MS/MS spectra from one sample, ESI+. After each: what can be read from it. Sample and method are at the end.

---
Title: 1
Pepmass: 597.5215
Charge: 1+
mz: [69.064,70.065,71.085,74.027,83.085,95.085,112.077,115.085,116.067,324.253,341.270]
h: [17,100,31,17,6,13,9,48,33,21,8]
assignment: [null,"C4H8N+","C5H11+",null,"C6H11+","C7H11+","C6H10NO+","C5H11N2O+",null,"C19H34NO3+","C20H37O4+"]
Interpretation: C35H69N2O5+; most likely C35H68N2O5 as [M+H]+. No structure assigned. Class: Carboxylic acids and derivatives. Estimated probability 0.92. It comes off at 1807 s.
Chance of each structure for C35H68N2O5 [M+H]+: CCCCCCCCCCCCCCCC(=O)OC(CCCCCCCCCCC)CC(=O)NC(CCCN)C(=O)O (in silico): 0.17; CCCCCCCCCCCCCCCC(=O)OC(CCCCCC)CCCCCCC(=O)NC(CCCN)C(=O)O: 0.13; none of these: 0.70

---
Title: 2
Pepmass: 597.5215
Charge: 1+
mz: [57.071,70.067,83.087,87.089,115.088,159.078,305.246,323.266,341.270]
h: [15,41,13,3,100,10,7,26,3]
assignment: ["C4H9+",null,"C6H11+",null,"C5H11N2O+","C6H11N2O3+",null,"C19H35N2O2+",null]
Interpretation: C35H69N2O5+; most likely C35H68N2O5 as [M+H]+. No structure assigned. Class: Carboxylic acids and derivatives. Estimated probability 0.95. It comes off at 1818 s.
Chance of each structure for C35H68N2O5 [M+H]+: CCCCCCCCCCCCCCCC(=O)OC(CCCCCCCCCCC)CC(=O)NC(CCCN)C(=O)O (in silico): 0.17; CCCCCCCCCCCCCCCC(=O)OC(CCCCCC)CCCCCCC(=O)NC(CCCN)C(=O)O: 0.13; none of these: 0.70

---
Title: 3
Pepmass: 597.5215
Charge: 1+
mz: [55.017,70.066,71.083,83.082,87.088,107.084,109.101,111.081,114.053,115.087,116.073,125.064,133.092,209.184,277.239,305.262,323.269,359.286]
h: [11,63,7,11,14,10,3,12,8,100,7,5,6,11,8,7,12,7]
assignment: ["C3H3O+","C4H8N+",null,null,null,"C8H11+",null,"C7H11O+",null,"C5H11N2O+",null,null,null,null,"C15H33O4+",null,null,"C19H39N2O4+"]
Interpretation: C35H69N2O5+; most likely C35H68N2O5 as [M+H]+. No structure assigned. Class: Carboxylic acids and derivatives. Estimated probability 0.95. It comes off at 1781 s.
Chance of each structure for C35H68N2O5 [M+H]+: CCCCCCCCCCCCCCCC(=O)OC(CCCCCCCCCCC)CC(=O)NC(CCCN)C(=O)O (in silico): 0.17; CCCCCCCCCCCCCCCC(=O)OC(CCCCCC)CCCCCCC(=O)NC(CCCN)C(=O)O: 0.13; none of these: 0.70

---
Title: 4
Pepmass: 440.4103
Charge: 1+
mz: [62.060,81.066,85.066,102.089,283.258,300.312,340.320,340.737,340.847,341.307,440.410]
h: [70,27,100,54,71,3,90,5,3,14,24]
assignment: ["C2H8NO+",null,"C5H9O+",null,null,null,"C21H42NO2+",null,null,"C21H41O3+ (C6H13N lost)","precursor"]
Interpretation: C27H54NO3+; most likely C27H53NO3 as [M+H]+. No structure assigned. Estimated probability 0.95. It comes off at 1821 s.
Chance of each structure for C27H53NO3 [M+H]+: CCCCCCCCCCCCCCCC(=O)OCCN1C(C)(C)CC(O)CC1(C)C (in silico): 0.20; none of these: 0.80

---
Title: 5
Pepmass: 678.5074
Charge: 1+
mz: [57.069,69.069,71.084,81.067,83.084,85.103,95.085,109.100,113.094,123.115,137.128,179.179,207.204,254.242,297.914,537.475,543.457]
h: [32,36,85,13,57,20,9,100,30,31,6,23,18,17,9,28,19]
assignment: ["C4H9+","C5H9+","C5H11+",null,"C6H11+",null,"C7H11+","C8H13+","C7H13O+","C9H15+",null,"C13H23+",null,null,null,null,null]
Interpretation: The ion is C36H73NO8P+. Class: Glycerophospholipids. Estimated probability 0.98. It comes off at 1756 s.

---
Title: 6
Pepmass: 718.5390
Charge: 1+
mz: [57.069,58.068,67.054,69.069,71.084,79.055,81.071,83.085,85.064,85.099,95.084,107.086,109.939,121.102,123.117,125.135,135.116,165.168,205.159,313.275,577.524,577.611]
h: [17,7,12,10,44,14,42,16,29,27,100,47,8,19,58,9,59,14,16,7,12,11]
assignment: ["C4H9+",null,"C5H7+","C5H9+","C5H11+","C6H7+","C6H9+","C6H11+","C5H9O+",null,"C7H11+","C8H11+",null,"C9H13+","C9H15+",null,"C10H15+",null,"C14H21O+","C19H37O3+","C37H69O4+",null]
Interpretation: The ion is C39H77NO8P+. Class: Glycerophospholipids. Estimated probability 0.99. It comes off at 1758 s.

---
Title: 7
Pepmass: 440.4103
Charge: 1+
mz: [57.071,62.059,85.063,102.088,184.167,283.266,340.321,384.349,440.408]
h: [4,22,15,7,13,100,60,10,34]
assignment: ["C4H9+","C2H8NO+",null,null,null,"C18H35O2+","C21H42NO2+","C23H46NO3+ (C4H8 lost)","precursor"]
Interpretation: C27H54NO3+; most likely C27H53NO3 as [M+H]+. No structure assigned. Class: Fatty Acyls. Estimated probability 0.96. It comes off at 1822 s.
Chance of each structure for C27H53NO3 [M+H]+: CCCCCCCCCCCCCCCC(=O)OCCN1C(C)(C)CC(O)CC1(C)C (in silico): 0.20; none of these: 0.80

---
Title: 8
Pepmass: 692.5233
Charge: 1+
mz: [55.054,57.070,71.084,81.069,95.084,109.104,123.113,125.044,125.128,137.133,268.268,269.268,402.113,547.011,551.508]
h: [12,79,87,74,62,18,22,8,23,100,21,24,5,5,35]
assignment: ["C4H7+","C4H9+","C5H11+","C6H9+","C7H11+",null,null,"C3H9O5+",null,"C10H17+",null,null,null,null,"C35H67O4+"]
Interpretation: phosphatidylethanolamine; PE 32:0; C37H74NO8P; [M+H]+. It comes off at 1770 s.

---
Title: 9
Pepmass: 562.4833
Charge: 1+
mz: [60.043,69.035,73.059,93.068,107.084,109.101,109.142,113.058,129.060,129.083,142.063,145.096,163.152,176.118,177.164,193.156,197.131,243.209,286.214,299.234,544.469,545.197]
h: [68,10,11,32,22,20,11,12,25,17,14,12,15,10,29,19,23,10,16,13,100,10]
assignment: ["C2H6NO+","C4H5O+",null,"C7H9+","C8H11+","C8H13+",null,"C6H9O2+",null,null,null,null,null,null,"C13H21+","C13H21O+","C15H17+","C18H27+","C19H28NO+","C21H31O+","C35H62NO3+ (H2O lost)",null]
Interpretation: Best ion formula, uncertain: C35H64NO4+. Estimated probability 0.60. It comes off at 1749 s.
Chance of each structure: 35-aminobacteriohopane-31,32,33,34-tetrol, CC(CC(O)C(O)C(O)C(O)CN)C1CCC2(C)C1CCC1(C)C2CCC2C3(C)CCCC(C)(C)C3CCC21C as [M+H]+: 0.32; CC(CCC(O)C(O)C(O)C=O)C1CCC2(C)C1CCC1(C)C2CCC2C3(C)CCCC(C)(C)C3CCC21C as [M+NH4]+: 0.03; none of these: 0.65

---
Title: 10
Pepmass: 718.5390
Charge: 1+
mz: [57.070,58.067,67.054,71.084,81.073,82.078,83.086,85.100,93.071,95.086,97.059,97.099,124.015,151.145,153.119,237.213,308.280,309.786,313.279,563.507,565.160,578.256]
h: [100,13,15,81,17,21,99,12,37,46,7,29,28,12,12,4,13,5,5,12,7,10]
assignment: ["C4H9+",null,"C5H7+","C5H11+",null,null,"C6H11+","C6H13+","C7H9+","C7H11+",null,null,"C2H7NO3P+",null,null,null,null,null,null,"C36H67O4+",null,null]
Interpretation: The ion is C39H77NO8P+. Class: Glycerophospholipids. Estimated probability 0.99. It comes off at 1745 s.

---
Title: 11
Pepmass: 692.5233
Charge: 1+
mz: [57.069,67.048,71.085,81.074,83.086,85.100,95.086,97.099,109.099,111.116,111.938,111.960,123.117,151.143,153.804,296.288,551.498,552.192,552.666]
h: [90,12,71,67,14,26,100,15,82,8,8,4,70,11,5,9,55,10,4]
assignment: ["C4H9+",null,"C5H11+",null,"C6H11+","C6H13+","C7H11+",null,"C8H13+","C8H15+",null,null,"C9H15+",null,null,null,null,null,null]
Interpretation: Fragments are those of a phosphatidylethanolamine. Mass fits PE 32:0, C37H74NO8P, as [M+H]+. Sum composition; the individual chains are not resolved. It comes off at 1755 s.

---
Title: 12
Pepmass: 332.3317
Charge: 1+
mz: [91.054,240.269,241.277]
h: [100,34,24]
assignment: ["C7H7+","C16H34N+ (C7H8 lost)",null]
Interpretation: Benzyl-dimethyl-tetradecylammonium, CCCCCCCCCCCCCC[N+](C)(C)Cc1ccccc1 or a close isomer (C23H42N, [M]+). Class: Benzene and substituted derivatives. Estimated probability 0.95. It comes off at 1754 s.
Chance of each structure for C23H42N [M]+: Benzyl-dimethyl-tetradecylammonium, CCCCCCCCCCCCCC[N+](C)(C)Cc1ccccc1: 0.95; none of these: 0.05

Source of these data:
Species: Streptomyces sp.
Mass spectrometer: 6530A Q-TOF LC/MS
Study design: Extracts of environmental Streptomyces and Nocardia actinobacterial isolates from Mexico were profiled by LC-MS/MS for natural products discovery. The design is a survey of isolates without treatment groups.
Latitude and longitude as deposited: 18.06 N, 89.48 W
Strain: KL118A
Project: Mexican Actinobacterial Isolates
MassIVE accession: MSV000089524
